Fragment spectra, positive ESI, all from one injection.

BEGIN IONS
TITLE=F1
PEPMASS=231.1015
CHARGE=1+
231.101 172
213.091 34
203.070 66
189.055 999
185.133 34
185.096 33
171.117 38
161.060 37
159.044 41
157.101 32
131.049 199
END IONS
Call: Ion formula C14H15O3+; adduct and structure open. Likely class: Coumarins and derivatives. Estimated probability 1.00. Retention 6.2 min.
Chance of each structure for C14H14O3 [M+H]+: C=C(C)Cc1c(OC)ccc2ccc(=O)oc12 (in silico): 0.10; CC=CCc1c(OC)ccc2ccc(=O)oc12 (in silico): 0.05; other: 0.85
Assigned peaks: 131.049 = C9H7O+; 159.044 = C10H7O2+ (loss of C4H8O); 189.055 = C11H9O3+ (loss of C3H6); 203.070 = C12H11O3+ (loss of C2H4); 231.101 = C14H15O3+ (precursor)

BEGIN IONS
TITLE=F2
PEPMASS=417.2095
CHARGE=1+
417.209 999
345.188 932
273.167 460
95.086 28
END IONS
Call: Ion C18H34NaO9+, likely [M+Na]+ of C18H34O9; structure open. Likely class: Carboxylic acids and derivatives. Estimated probability 0.92. Retention 6.3 min.
Chance of each structure for C18H34O9 [M+Na]+: O=C(O)CCOCCCOCCCOCCCOCCCOCCC(=O)O (in silico): 0.15; C=CCOCCOCCOCCOCCOCCOCCOCCC(=O)O: 0.08; other: 0.77
Assigned peaks: 273.167 = C12H26NaO5+; 345.188 = C15H30NaO7+ (loss of C3H4O2); 417.209 = C18H34NaO9+ (precursor)

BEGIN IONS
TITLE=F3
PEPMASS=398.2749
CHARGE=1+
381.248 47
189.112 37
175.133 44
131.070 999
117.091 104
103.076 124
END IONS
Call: Ion C18H40NO8+, likely [M+NH4]+ of C18H36O8; structure open. Likely class: Organooxygen compounds. Estimated probability 0.97. Retention 6.3 min.
Chance of each structure for C18H36O8 [M+NH4]+: CC(O)COC(C)COC(C)COC(C)COC(C)COC(C)C(=O)O (in silico): 0.14; CC(O)COC(C)COC(C)COC(C)C(=O)OC(C)COC(C)CO: 0.05; other: 0.81
Assigned peaks: 103.076 = C5H11O2+; 117.091 = C6H13O2+; 131.070 = C6H11O3+; 175.133 = C9H19O3+; 381.248 = C18H37O8+ (loss of NH3)

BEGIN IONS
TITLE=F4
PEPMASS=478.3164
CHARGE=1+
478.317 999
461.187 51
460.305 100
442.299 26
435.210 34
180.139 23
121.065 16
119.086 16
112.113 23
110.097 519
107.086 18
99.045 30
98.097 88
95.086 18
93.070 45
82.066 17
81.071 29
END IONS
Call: Ion formula C27H44NO6+; adduct and structure open. Estimated probability 0.99. Retention 6.3 min.
Assigned peaks: 81.071 = C6H9+; 93.070 = C7H9+; 98.097 = C6H12N+; 99.045 = C5H7O2+; 110.097 = C7H12N+; 112.113 = C7H14N+; 180.139 = C11H18NO+; 478.317 = C27H44NO6+ (precursor)

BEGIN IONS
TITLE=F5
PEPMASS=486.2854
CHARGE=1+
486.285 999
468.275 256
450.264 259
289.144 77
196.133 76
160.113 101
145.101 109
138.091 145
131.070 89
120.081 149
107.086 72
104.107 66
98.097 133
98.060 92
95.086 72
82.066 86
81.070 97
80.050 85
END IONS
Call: Ion formula C28H40NO6+; adduct and structure open. Estimated probability 0.99. Retention 6.3 min.
Assigned peaks: 80.050 = C5H6N+; 81.070 = C6H9+; 82.066 = C5H8N+; 95.086 = C7H11+; 98.060 = C5H8NO+; 98.097 = C6H12N+; 104.107 = C5H14NO+; 107.086 = C8H11+; 120.081 = C8H10N+; 131.070 = C6H11O3+; 138.091 = C8H12NO+; 145.101 = C11H13+; 160.113 = C11H14N+; 196.133 = C11H18NO2+; 289.144 = C17H21O4+; 450.264 = C28H36NO4+ (loss of 2 H2O); 468.275 = C28H38NO5+ (loss of H2O); 486.285 = C28H40NO6+ (precursor)

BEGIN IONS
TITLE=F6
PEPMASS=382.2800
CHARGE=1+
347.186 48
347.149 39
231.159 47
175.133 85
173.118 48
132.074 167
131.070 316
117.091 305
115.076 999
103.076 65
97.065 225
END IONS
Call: Ion C18H40NO7+, likely [M+NH4]+ of C18H36O7; structure open. Likely class: Organooxygen compounds. Estimated probability 0.95. Retention 6.3 min.
Chance of each structure for C18H36O7 [M+NH4]+: CC(O)COC(C)COC(C)COC(C)COC(C)COCC1CO1 (in silico): 0.07; CC(O)COC(C)COCC(C)OCC(C)OCC1COC(C)(C)O1: 0.04; CC(=O)COCC(C)OCC(C)OCC(C)OCC(C)OCC(C)O (in silico): 0.03; other: 0.86
Assigned peaks: 97.065 = C6H9O+; 103.076 = C5H11O2+; 115.076 = C6H11O2+; 117.091 = C6H13O2+; 131.070 = C6H11O3+; 173.118 = C9H17O3+; 175.133 = C9H19O3+

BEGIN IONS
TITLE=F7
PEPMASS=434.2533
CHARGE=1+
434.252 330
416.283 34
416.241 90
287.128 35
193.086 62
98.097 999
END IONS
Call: Ion formula C24H36NO6+; adduct and structure open. Estimated probability 1.00. Retention 6.4 min.
Assigned peaks: 98.097 = C6H12N+; 193.086 = C11H13O3+; 434.252 = C24H36NO6+ (precursor)

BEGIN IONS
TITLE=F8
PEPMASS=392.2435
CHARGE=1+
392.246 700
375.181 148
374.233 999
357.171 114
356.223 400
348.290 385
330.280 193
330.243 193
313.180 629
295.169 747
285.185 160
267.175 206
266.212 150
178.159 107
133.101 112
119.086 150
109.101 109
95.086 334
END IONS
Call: Ion formula C22H34NO5+; adduct and structure open. Estimated probability 1.00. Retention 6.5 min.
Assigned peaks: 95.086 = C7H11+; 109.101 = C8H13+; 119.086 = C9H11+; 133.101 = C10H13+; 178.159 = C12H20N+; 266.212 = C16H28NO2+; 267.175 = C19H23O+; 285.185 = C19H25O2+; 295.169 = C20H23O2+ (loss of C2H11NO3); 313.180 = C20H25O3+ (loss of C2H9NO2); 330.243 = C21H32NO2+ (loss of CH2O3); 356.223 = C22H30NO3+ (loss of 2 H2O); 374.233 = C22H32NO4+ (loss of H2O); 392.246 = C22H34NO5+ (precursor)

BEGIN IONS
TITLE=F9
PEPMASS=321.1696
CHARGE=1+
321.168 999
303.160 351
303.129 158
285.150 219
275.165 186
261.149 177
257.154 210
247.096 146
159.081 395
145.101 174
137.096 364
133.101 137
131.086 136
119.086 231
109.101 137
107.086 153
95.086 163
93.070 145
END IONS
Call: Ion C18H25O5+, likely [M+H]+ of C18H24O5; structure open. Estimated probability 0.76. Retention 6.5 min.
Assigned peaks: 93.070 = C7H9+; 95.086 = C7H11+; 107.086 = C8H11+; 109.101 = C8H13+; 119.086 = C9H11+; 131.086 = C10H11+; 133.101 = C10H13+; 137.096 = C9H13O+; 145.101 = C11H13+; 159.081 = C11H11O+; 257.154 = C17H21O2+ (loss of CH2O2 + H2O); 261.149 = C16H21O3+ (loss of C2H4O2); 275.165 = C17H23O3+ (loss of CH2O2); 285.150 = C18H21O3+ (loss of 2 H2O); 303.160 = C18H23O4+ (loss of H2O); 321.168 = C18H25O5+ (precursor)

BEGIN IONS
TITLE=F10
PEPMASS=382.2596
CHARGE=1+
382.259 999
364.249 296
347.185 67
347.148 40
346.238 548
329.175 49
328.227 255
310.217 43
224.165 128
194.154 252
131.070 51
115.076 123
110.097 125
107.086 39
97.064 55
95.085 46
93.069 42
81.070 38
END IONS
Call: Tentative composition C21H36NO5+. Estimated probability 0.65. Retention 6.6 min.
Assigned peaks: 81.070 = C6H9+; 93.069 = C7H9+; 95.085 = C7H11+; 97.064 = C6H9O+; 107.086 = C8H11+; 110.097 = C7H12N+; 115.076 = C6H11O2+; 131.070 = C6H11O3+; 194.154 = C12H20NO+; 224.165 = C13H22NO2+; 310.217 = C21H28NO+ (loss of H8O4); 328.227 = C21H30NO2+ (loss of 3 H2O); 346.238 = C21H32NO3+ (loss of 2 H2O); 364.249 = C21H34NO4+ (loss of H2O); 382.259 = C21H36NO5+ (precursor)

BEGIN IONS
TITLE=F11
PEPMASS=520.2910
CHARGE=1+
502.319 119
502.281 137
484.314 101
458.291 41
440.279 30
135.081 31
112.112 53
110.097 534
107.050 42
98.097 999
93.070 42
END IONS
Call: Tentative composition C28H42NO8+. Another ion of the same compound would help confirm this. Estimated probability 0.88. Retention 6.6 min.
Assigned peaks: 93.070 = C7H9+; 98.097 = C6H12N+; 107.050 = C7H7O+; 110.097 = C7H12N+; 112.112 = C7H14N+; 458.291 = C27H40NO5+ (loss of CH2O3); 502.281 = C28H40NO7+ (loss of H2O)

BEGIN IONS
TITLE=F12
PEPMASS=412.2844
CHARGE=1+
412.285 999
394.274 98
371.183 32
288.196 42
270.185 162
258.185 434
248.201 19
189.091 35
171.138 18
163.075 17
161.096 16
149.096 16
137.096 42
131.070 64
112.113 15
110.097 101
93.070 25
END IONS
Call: Ion formula C26H38NO3+; adduct and structure open. Estimated probability 1.00. Retention 6.6 min.
Assigned peaks: 93.070 = C7H9+; 110.097 = C7H12N+; 131.070 = C6H11O3+; 137.096 = C9H13O+; 171.138 = C10H19O2+; 189.091 = C12H13O2+; 248.201 = C16H26NO+; 258.185 = C17H24NO+; 270.185 = C18H24NO+; 288.196 = C18H26NO2+; 394.274 = C26H36NO2+ (loss of H2O); 412.285 = C26H38NO3+ (precursor)

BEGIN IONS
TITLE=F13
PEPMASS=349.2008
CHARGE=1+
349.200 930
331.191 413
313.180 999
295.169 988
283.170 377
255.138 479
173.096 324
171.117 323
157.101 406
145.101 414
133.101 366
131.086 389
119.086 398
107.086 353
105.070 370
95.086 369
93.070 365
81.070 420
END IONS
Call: Ion formula C20H29O5+; adduct and structure open. Estimated probability 0.99. Retention 6.7 min.
Assigned peaks: 81.070 = C6H9+; 93.070 = C7H9+; 95.086 = C7H11+; 105.070 = C8H9+; 107.086 = C8H11+; 119.086 = C9H11+; 131.086 = C10H11+; 133.101 = C10H13+; 145.101 = C11H13+; 157.101 = C12H13+; 171.117 = C13H15+; 173.096 = C12H13O+; 255.138 = C17H19O2+ (loss of C3H10O3); 283.170 = C19H23O2+ (loss of CH6O3); 295.169 = C20H23O2+ (loss of 3 H2O); 313.180 = C20H25O3+ (loss of 2 H2O); 331.191 = C20H27O4+ (loss of H2O); 349.200 = C20H29O5+ (precursor)

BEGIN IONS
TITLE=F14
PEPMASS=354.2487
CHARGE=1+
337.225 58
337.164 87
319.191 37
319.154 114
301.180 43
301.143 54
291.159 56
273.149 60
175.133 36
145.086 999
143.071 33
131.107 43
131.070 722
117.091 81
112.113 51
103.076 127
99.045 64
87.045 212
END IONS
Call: Ion C16H36NO7+, likely [M+NH4]+ of C16H32O7; structure open. Estimated probability 0.92. Retention 6.7 min.
Assigned peaks: 87.045 = C4H7O2+; 99.045 = C5H7O2+; 103.076 = C5H11O2+; 117.091 = C6H13O2+; 131.070 = C6H11O3+; 131.107 = C7H15O2+; 145.086 = C7H13O3+

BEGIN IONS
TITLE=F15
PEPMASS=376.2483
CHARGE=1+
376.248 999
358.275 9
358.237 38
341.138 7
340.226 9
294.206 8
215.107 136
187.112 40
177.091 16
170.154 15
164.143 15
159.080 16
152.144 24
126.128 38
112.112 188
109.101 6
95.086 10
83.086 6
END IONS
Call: Ion formula C22H34NO4+; adduct and structure open. Estimated probability 0.99. Retention 6.7 min.
Assigned peaks: 95.086 = C7H11+; 112.112 = C7H14N+; 126.128 = C8H16N+; 152.144 = C10H18N+; 159.080 = C11H11O+; 164.143 = C11H18N+; 170.154 = C10H20NO+; 177.091 = C11H13O2+; 187.112 = C13H15O+; 215.107 = C14H15O2+; 376.248 = C22H34NO4+ (precursor)

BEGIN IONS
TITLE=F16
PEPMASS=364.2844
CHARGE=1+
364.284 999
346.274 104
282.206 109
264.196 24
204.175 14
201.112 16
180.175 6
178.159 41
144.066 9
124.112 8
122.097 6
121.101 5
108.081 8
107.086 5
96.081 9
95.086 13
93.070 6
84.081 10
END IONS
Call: Ion formula C22H38NO3+; adduct and structure open. Estimated probability 1.00. Retention 6.7 min.
Assigned peaks: 84.081 = C5H10N+; 93.070 = C7H9+; 95.086 = C7H11+; 96.081 = C6H10N+; 107.086 = C8H11+; 108.081 = C7H10N+; 121.101 = C9H13+; 122.097 = C8H12N+; 124.112 = C8H14N+; 144.066 = C6H10NO3+; 178.159 = C12H20N+; 180.175 = C12H22N+; 204.175 = C14H22N+; 264.196 = C16H26NO2+; 282.206 = C16H28NO3+ (loss of C6H10); 346.274 = C22H36NO2+ (loss of H2O); 364.284 = C22H38NO3+ (precursor)

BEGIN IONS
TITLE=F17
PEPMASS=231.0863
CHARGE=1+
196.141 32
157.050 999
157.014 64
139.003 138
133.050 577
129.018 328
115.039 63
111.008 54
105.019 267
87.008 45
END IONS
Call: Ion C10H15O6+, likely [M+H]+ of C10H14O6; structure open. Estimated probability 0.77. Retention 6.7 min.
Chance of each structure: 5-ethoxy-3-ethoxycarbonyl-3-hydroxy-5-oxopentanoic acid, CCOC(=O)CC(O)(CC(=O)O)C(=O)OCC as [M+H-H2O]+: 0.07; CCOC(=O)CC(=O)CC(=O)C(=O)OCC as [M+H]+ (in silico): 0.06; CCOC(=O)CC(O)(CC(=O)OCC)C(=O)O as [M+H-H2O]+: 0.05; other: 0.82
Assigned peaks: 87.008 = C3H3O3+; 105.019 = C3H5O4+; 111.008 = C5H3O3+; 115.039 = C5H7O3+; 129.018 = C5H5O4+; 133.050 = C5H9O4+ (loss of C5H6O2); 157.014 = C6H5O5+ (loss of C4H10O); 157.050 = C7H9O4+ (loss of C3H6O2)

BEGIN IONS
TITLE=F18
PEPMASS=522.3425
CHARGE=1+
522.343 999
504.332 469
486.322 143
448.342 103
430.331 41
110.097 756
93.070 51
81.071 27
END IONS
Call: Ion formula C29H48NO7+; adduct and structure open. Estimated probability 1.00. Retention 6.7 min.
Assigned peaks: 93.070 = C7H9+; 110.097 = C7H12N+; 430.331 = C27H44NO3+ (loss of C2H4O4); 448.342 = C27H46NO4+ (loss of C2H2O3); 486.322 = C29H44NO5+ (loss of 2 H2O); 504.332 = C29H46NO6+ (loss of H2O); 522.343 = C29H48NO7+ (precursor)

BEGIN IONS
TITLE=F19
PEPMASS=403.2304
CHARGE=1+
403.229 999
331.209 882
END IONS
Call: Ion C18H36NaO8+, likely [M+Na]+ of C18H36O8; structure open. Likely class: Carboxylic acids and derivatives. Estimated probability 0.94. Retention 6.7 min.
Chance of each structure for C18H36O8 [M+Na]+: CCC(C)COCCOCCOCCOCCOCCOCCC(=O)O: 0.27; CCCCCOCCOCCOCCOCCOCCOCCC(=O)O: 0.22; CC(O)COC(C)COC(C)COC(C)COC(C)COCCC(=O)O: 0.05; other: 0.46
Assigned peaks: 331.209 = C15H32NaO6+ (loss of C3H4O2); 403.229 = C18H36NaO8+ (precursor)

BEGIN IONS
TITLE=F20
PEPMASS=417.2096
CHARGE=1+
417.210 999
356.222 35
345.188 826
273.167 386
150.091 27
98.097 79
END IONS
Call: Ion C18H34NaO9+, likely [M+Na]+ of C18H34O9; structure open. Likely class: Carboxylic acids and derivatives. Estimated probability 0.92. Retention 6.7 min.
Chance of each structure for C18H34O9 [M+Na]+: O=C(O)CCOCCCOCCCOCCCOCCCOCCC(=O)O (in silico): 0.15; C=CCOCCOCCOCCOCCOCCOCCOCCC(=O)O: 0.08; other: 0.77
Assigned peaks: 273.167 = C12H26NaO5+; 345.188 = C15H30NaO7+ (loss of C3H4O2); 417.210 = C18H34NaO9+ (precursor)

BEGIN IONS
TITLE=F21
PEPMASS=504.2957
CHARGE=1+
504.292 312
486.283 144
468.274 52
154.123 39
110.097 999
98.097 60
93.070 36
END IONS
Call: Best formula C28H41NO7 as [M+H]+; not identified further. Retention 6.7 min.
Assigned peaks: 98.097 = C6H12N+; 110.097 = C7H12N+; 468.274 = C28H38NO5+ (loss of 2 H2O); 504.292 = C28H42NO7+ (precursor)

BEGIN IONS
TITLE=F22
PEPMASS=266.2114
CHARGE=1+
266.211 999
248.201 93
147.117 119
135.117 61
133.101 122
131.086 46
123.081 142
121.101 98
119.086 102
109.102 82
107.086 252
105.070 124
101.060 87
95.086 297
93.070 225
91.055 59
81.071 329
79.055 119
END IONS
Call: Ion formula C16H28NO2+; adduct and structure open. Estimated probability 1.00. Retention 6.8 min.
Assigned peaks: 79.055 = C6H7+; 81.071 = C6H9+; 91.055 = C7H7+; 93.070 = C7H9+; 95.086 = C7H11+; 101.060 = C5H9O2+; 105.070 = C8H9+; 107.086 = C8H11+; 109.102 = C8H13+; 119.086 = C9H11+; 121.101 = C9H13+; 123.081 = C8H11O+; 131.086 = C10H11+; 133.101 = C10H13+; 135.117 = C10H15+; 147.117 = C11H15+; 248.201 = C16H26NO+ (loss of H2O); 266.211 = C16H28NO2+ (precursor)

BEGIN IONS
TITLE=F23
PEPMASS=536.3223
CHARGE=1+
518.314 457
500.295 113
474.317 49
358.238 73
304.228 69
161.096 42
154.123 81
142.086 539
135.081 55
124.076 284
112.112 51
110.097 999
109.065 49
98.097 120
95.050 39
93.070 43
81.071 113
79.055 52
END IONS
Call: Tentative composition C29H46NO8+. Estimated probability 0.60. Retention 6.8 min.
Assigned peaks: 79.055 = C6H7+; 81.071 = C6H9+; 93.070 = C7H9+; 98.097 = C6H12N+; 109.065 = C7H9O+; 110.097 = C7H12N+; 112.112 = C7H14N+; 124.076 = C7H10NO+; 135.081 = C9H11O+; 142.086 = C7H12NO2+; 154.123 = C9H16NO+; 161.096 = C11H13O+; 304.228 = C19H30NO2+; 358.238 = C22H32NO3+; 518.314 = C29H44NO7+ (loss of H2O)

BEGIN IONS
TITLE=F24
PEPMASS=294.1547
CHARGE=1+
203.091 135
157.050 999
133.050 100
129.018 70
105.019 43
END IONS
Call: Level 2: Triethyl citrate | C12H20O7 | [M+NH4]+ | CCOC(=O)CC(O)(CC(=O)OCC)C(=O)OCC. Compound class: Organic acids and derivatives > Carboxylic acids and derivatives. Retention 6.8 min.
Assigned peaks: 105.019 = C3H5O4+; 129.018 = C5H5O4+; 133.050 = C5H9O4+; 157.050 = C7H9O4+; 203.091 = C9H15O5+ (loss of C3H9NO2)

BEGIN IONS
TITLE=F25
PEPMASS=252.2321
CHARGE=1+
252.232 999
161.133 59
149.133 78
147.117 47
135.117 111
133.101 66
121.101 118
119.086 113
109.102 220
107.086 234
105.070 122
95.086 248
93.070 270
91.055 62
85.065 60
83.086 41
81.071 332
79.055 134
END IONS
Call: Ion formula C16H30NO+; adduct and structure open. Estimated probability 0.99. Retention 6.8 min.
Assigned peaks: 79.055 = C6H7+; 81.071 = C6H9+; 83.086 = C6H11+; 85.065 = C5H9O+; 91.055 = C7H7+; 93.070 = C7H9+; 95.086 = C7H11+; 105.070 = C8H9+; 107.086 = C8H11+; 109.102 = C8H13+; 119.086 = C9H11+; 121.101 = C9H13+; 133.101 = C10H13+; 135.117 = C10H15+; 149.133 = C11H17+; 252.232 = C16H30NO+ (precursor)

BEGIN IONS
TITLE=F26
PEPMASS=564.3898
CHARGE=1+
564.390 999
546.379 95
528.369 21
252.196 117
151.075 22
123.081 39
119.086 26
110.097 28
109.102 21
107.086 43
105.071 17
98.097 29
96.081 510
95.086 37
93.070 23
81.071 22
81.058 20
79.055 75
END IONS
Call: Ion formula C32H54NO7+; adduct and structure open. Estimated probability 0.93. Retention 6.8 min.
Assigned peaks: 79.055 = C6H7+; 81.071 = C6H9+; 93.070 = C7H9+; 95.086 = C7H11+; 96.081 = C6H10N+; 98.097 = C6H12N+; 107.086 = C8H11+; 109.102 = C8H13+; 110.097 = C7H12N+; 119.086 = C9H11+; 123.081 = C8H11O+; 151.075 = C9H11O2+; 252.196 = C15H26NO2+; 528.369 = C32H50NO5+ (loss of 2 H2O); 546.379 = C32H52NO6+ (loss of H2O); 564.390 = C32H54NO7+ (precursor)

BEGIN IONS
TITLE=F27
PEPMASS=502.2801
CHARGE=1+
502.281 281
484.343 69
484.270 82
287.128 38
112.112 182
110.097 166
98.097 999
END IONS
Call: Ion formula C28H40NO7+; adduct and structure open. Estimated probability 0.95. Retention 6.9 min.
Assigned peaks: 98.097 = C6H12N+; 110.097 = C7H12N+; 112.112 = C7H14N+; 484.270 = C28H38NO6+ (loss of H2O); 502.281 = C28H40NO7+ (precursor)

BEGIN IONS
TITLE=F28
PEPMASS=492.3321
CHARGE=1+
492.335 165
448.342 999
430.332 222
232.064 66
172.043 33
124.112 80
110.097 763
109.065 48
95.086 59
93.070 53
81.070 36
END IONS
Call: Ion formula C28H46NO6+; adduct and structure open. Estimated probability 0.96. Retention 7.0 min.
Assigned peaks: 93.070 = C7H9+; 95.086 = C7H11+; 109.065 = C7H9O+; 110.097 = C7H12N+; 124.112 = C8H14N+; 430.332 = C27H44NO3+ (loss of CH2O3); 448.342 = C27H46NO4+ (loss of CO2); 492.335 = C28H46NO6+ (precursor)

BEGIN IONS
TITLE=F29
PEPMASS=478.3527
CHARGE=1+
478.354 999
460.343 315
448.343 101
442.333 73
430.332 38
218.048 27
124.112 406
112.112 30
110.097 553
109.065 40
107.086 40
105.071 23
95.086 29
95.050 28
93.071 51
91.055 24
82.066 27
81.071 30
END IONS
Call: Ion formula C28H48NO5+; adduct and structure open. Estimated probability 1.00. Retention 7.0 min.
Assigned peaks: 81.071 = C6H9+; 82.066 = C5H8N+; 91.055 = C7H7+; 93.071 = C7H9+; 95.050 = C6H7O+; 95.086 = C7H11+; 105.071 = C8H9+; 107.086 = C8H11+; 109.065 = C7H9O+; 110.097 = C7H12N+; 112.112 = C7H14N+; 124.112 = C8H14N+; 430.332 = C27H44NO3+ (loss of CH4O2); 442.333 = C28H44NO3+ (loss of 2 H2O); 448.343 = C27H46NO4+ (loss of CH2O); 460.343 = C28H46NO4+ (loss of H2O); 478.354 = C28H48NO5+ (precursor)

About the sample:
Source given for the study: environmental samples
Mass spectrometer: Q Exactive
Preparation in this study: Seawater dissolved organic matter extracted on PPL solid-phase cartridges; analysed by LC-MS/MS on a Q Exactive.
This injection: extract: PPL solid phase extraction; material: seawater dissolved organic matter (PPL extract); setting: coastal survey (SMART)
Data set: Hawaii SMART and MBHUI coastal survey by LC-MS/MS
